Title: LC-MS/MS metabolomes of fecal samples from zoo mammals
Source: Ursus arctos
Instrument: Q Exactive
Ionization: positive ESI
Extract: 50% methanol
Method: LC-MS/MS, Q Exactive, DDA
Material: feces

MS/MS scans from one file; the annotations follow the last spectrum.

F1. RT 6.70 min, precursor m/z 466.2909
55.0545	3
57.0700	2
67.0544	7	C5H7+
69.0700	8	C5H9+
71.0856	2
81.0699	12	C6H9+
83.0855	11	C6H11+
93.0134	2
95.0857	11	C7H11+
97.0648	2
97.1012	7	C7H13+
107.0861	2
109.1014	4
121.1012	6	C9H13+
123.1175	2
135.1168	4	C10H15+
137.0692	2
140.9056	2
149.1322	3
151.1483	2
158.8150	2
182.1763	2
233.2269	2
325.2733	100	C20H37O3+
F2. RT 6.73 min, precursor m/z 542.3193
86.0963	23	C5H12N+
104.1069	100	C5H14NO+
109.9889	2
146.9817	32	C2H5NaO4P+
213.8313	2
281.9696	2
337.2727	14	C21H37O3+
483.2468	66	C23H41NaO7P+ loss of C3H9N
F3. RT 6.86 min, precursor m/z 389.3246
51.9077	4
55.0544	3
57.0339	19	C3H5O+
57.0704	3
67.0544	38	C5H7+
69.0702	9	C5H9+
81.0699	77	C6H9+
83.0856	22	C6H11+
93.0699	7	C7H9+
95.0854	100	C7H11+
97.1012	20	C7H13+
103.0391	21	C4H7O3+
107.0856	18	C8H11+
109.1011	70	C8H13+
111.1168	8	C8H15+
113.0708	9
117.0547	16	C5H9O3+
121.1011	32	C9H13+
123.1168	35	C9H15+
135.1168	26	C10H15+
137.1325	7	C10H17+
149.1179	4
149.1329	9	C11H17+
184.8882	6
265.2510	4
F4. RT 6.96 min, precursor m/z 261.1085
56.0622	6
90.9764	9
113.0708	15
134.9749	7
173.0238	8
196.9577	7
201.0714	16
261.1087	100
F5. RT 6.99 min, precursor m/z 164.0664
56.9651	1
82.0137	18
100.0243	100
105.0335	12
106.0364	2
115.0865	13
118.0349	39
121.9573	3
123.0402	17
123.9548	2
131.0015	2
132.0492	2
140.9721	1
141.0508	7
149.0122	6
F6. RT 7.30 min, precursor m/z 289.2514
69.0699	14	C5H9+
81.0698	51	C6H9+
83.0854	11	C6H11+
93.0698	18	C7H9+
95.0854	66	C7H11+
105.0697	13	C8H9+
107.0854	34	C8H11+
109.1010	60	C8H13+
119.0854	18	C9H11+
121.1010	44	C9H13+
123.1166	39	C9H15+
133.1010	14	C10H13+
135.1166	40	C10H15+
137.1323	16	C10H17+
147.1166	21	C11H15+
149.1323	62	C11H17+
159.1167	11	C12H15+
161.1322	30	C12H17+
163.1479	35	C12H19+
165.1272	11	C11H17O+
175.1479	26	C13H19+
177.1635	12	C13H21+
189.1634	18	C14H21+
201.1633	14	C15H21+ loss of C5H12O
215.1792	16	C16H23+ loss of C4H10O
231.2103	32	C17H27+ loss of C3H6O
271.2413	51	C20H31+ loss of H2O
289.2519	100	precursor
F7. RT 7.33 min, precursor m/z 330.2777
81.0701	9	C6H9+
90.9767	4
95.0853	17	C7H11+
97.0647	4	C6H9O+
107.0854	10	C8H11+
109.1012	12	C8H13+
119.0858	5	C9H11+
121.1012	5	C9H13+
123.1167	9	C9H15+
133.1014	3
135.1166	9	C10H15+
147.1173	5	C11H15+
149.1327	12	C11H17+
161.1322	17	C12H17+
163.1481	11	C12H19+
175.1479	13	C13H19+
189.1638	4	C14H21+
201.1638	3
215.1799	17	C16H23+
217.1946	4
229.1947	4	C17H25+
231.2107	24	C17H27+ loss of C5H9NO
237.8930	11
265.8885	21
271.2416	100	C20H31+ loss of C2H5NO
277.9263	3
289.2520	71	C20H33O+ loss of C2H3N
330.2793	42	precursor
F8. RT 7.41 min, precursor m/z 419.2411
64.0161	4
81.0698	8	C6H9+
89.0598	3
93.0699	3
95.0854	10	C7H11+
97.0653	2
97.1013	2
107.0849	3
109.1012	3
111.8590	2
113.0703	3
119.0854	2
121.1008	3
123.1169	7	C9H15+
133.1013	3
149.1326	3
151.1124	5	C10H15O+
177.8689	2
181.0874	3
195.1017	4	C11H15O3+
197.0808	100	C10H13O4+
219.1010	4
231.1011	10	C14H15O3+
235.0970	4	C13H15O4+
237.1125	5	C13H17O4+
263.1273	2
381.1425	2
401.2365	3
F9. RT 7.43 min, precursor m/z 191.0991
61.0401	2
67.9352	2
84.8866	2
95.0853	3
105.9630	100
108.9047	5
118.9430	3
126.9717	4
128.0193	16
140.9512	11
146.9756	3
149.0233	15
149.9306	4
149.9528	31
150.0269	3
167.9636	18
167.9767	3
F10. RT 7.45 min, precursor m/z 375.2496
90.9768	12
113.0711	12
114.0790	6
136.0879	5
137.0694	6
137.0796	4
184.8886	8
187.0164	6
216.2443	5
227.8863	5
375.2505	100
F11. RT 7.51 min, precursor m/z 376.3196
83.0855	1
105.0698	43	C8H9+
122.0964	100	C8H12N+
204.1378	1
248.8986	1
284.9196	2
329.2067	1
358.3091	15	C24H40NO+ loss of H2O
376.3203	4	precursor
F12. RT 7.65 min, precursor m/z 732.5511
55.0546	9	C4H7+
57.0702	54	C4H9+
67.0545	36	C5H7+
69.0700	31	C5H9+
71.0856	43	C5H11+
73.0285	9	C3H5O2+
81.0700	59	C6H9+
83.0855	72	C6H11+
85.1013	34	C6H13+
87.0230	7
89.0598	31
95.0854	100	C7H11+
97.1012	40	C7H13+
109.1013	51	C8H13+
111.1169	13	C8H15+
121.1010	8	C9H13+
123.1168	16	C9H15+
239.2361	9	C16H31O+
261.2570	9	C19H33+
313.6599	7
353.3032	9
364.7311	8
365.9816	7
447.3500	9
466.6784	7
535.0129	8
578.3717	7
591.5314	68
F13. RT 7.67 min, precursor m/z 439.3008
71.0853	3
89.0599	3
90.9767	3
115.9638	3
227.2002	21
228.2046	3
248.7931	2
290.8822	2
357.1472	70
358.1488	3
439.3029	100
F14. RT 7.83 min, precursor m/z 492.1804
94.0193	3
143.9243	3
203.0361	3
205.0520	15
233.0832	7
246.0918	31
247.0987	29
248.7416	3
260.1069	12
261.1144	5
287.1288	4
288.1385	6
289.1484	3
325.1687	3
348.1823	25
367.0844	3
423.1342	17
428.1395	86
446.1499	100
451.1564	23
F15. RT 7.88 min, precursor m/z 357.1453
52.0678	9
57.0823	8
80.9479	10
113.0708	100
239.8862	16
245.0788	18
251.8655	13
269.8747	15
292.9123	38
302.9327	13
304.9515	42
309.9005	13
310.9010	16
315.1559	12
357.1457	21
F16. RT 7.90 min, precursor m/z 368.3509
69.0700	3
71.0856	9	C5H11+
81.0700	3
83.0856	3
88.1120	100	C5H14N+
95.0856	3
97.1010	3
109.1012	2
170.1537	2
184.1703	1
198.1852	1
327.0777	17
350.3406	11	C23H44NO+ loss of H2O
368.3529	10	precursor
F17. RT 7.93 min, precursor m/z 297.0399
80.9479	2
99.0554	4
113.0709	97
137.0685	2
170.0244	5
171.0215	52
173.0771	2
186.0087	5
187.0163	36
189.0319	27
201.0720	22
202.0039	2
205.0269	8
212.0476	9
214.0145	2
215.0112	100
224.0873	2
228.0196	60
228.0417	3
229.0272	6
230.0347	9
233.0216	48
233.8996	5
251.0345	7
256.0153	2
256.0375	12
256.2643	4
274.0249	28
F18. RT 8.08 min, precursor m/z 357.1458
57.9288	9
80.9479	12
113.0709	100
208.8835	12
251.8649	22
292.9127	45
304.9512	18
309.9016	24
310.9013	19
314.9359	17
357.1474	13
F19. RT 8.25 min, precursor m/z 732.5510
55.0546	13	C4H7+
57.0702	54	C4H9+
67.0545	23	C5H7+
69.0701	34	C5H9+
71.0855	44	C5H11+
77.0626	6
81.0699	71	C6H9+
83.0854	67	C6H11+
85.1012	40	C6H13+
94.9882	5
95.0855	100	C7H11+
97.1012	45	C7H13+
109.1009	58	C8H13+
121.1015	8	C9H13+
123.1169	11	C9H15+
135.1168	9	C10H15+
137.1328	5	C10H17+
149.1325	12	C11H17+
239.2377	10	C16H31O+
282.2791	7	C18H36NO+
345.0630	6
398.2646	6
545.6718	7
591.5344	73	C38H71O4+
630.4882	6
706.2678	7
710.5652	8
718.3510	8

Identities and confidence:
F1 (466.2909): Lipid: LPE 17:1 (C22H44NO7P, [M+H]+).
F2 (542.3193): C26H50NNaO7P+; most likely C26H50NO7P as [M+Na]+. No structure assigned. Class: Glycerophospholipids.
F3 (389.3246): C22H45O5+; most likely C22H44O5 as [M+H]+. No structure assigned.
F4 (261.1085): Unknown.
F5 (164.0664): Not annotated.
F6 (289.2514): Composition C20H33O+; not identified further.
F7 (330.2777): Composition C22H36NO+; not identified further.
F8 (419.2411): Composition C24H35O6+; not identified further.
F9 (191.0991): Unknown.
F10 (375.2496): No confident match or formula.
F11 (376.3196): C24H42NO2+; most likely C24H41NO2 as [M+H]+. No structure assigned.
Possible structures for C24H41NO2 [M+H]+ (probability): O=C(CCCCCCCCCCCCCCCO)NCCc1ccccc1 (in silico), p=13% | 9-hydroxy-N-(2-phenylethyl)hexadecanamide, CCCCCCCC(O)CCCCCCCC(=O)NCCc1ccccc1, p=4% | other, p=83%
F12 (732.5511): PE 35:1, C40H78NO8P, [M+H]+; phosphatidylethanolamine by its class-specific fragments.
F13 (439.3008): Unknown.
F14 (492.1804): Unassigned.
F15 (357.1453): No annotation.
F16 (368.3509): C23H46NO2+; most likely C23H45NO2 as [M+H]+. No structure assigned.
F17 (297.0399): Unknown.
F18 (357.1458): Unassigned.
F19 (732.5510): Fragments are those of a phosphatidylethanolamine. Mass fits PE 35:1, C40H78NO8P, as [M+H]+.
